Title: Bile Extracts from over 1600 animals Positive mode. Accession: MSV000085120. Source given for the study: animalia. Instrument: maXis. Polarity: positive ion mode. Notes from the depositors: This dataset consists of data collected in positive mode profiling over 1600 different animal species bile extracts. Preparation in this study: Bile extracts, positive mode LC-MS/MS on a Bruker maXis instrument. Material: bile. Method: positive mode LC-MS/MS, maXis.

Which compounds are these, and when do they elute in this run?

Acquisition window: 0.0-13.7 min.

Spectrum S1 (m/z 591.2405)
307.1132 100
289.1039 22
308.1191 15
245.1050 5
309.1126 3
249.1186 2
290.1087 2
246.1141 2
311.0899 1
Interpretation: The ion is C28H40NaO12+. Estimated probability 0.98. It comes off at 2.6 min.

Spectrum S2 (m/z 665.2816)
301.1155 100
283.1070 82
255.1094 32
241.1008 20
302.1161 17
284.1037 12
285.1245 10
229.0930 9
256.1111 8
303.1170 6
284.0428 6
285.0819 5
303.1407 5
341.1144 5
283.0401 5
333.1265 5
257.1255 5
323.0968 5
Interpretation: The ion is C34H41N4O10+. Estimated probability 0.91. It comes off at 3.7 min.

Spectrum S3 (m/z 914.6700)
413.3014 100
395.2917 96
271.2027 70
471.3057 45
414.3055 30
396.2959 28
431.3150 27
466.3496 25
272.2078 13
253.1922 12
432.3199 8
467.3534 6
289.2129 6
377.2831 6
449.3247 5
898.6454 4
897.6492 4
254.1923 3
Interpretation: Likely formula C27H44O5 ([2M+NH4]+, ion C54H92NO10+). Class: Steroids and steroid derivatives. This ion alone may not settle the call. Estimated probability 0.91. It comes off at 5.6 min.

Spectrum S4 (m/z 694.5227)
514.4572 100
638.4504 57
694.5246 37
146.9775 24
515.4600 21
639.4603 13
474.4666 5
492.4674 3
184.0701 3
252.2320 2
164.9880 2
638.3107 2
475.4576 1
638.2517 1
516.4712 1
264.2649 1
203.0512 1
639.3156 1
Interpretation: Likely formula C38H73NO8 ([M+Na]+, ion C38H73NNaO8+). Estimated probability 0.94. It comes off at 8.1 min.

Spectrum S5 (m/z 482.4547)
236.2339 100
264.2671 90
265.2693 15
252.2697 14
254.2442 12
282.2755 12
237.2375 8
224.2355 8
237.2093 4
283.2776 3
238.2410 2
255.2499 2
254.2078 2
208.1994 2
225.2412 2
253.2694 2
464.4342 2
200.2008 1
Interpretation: [M+H]+ of Cer 30:1;O2, C30H59NO3 (rule-based lipid annotation). Sum composition; the individual chains are not resolved. It comes off at 8.5 min.
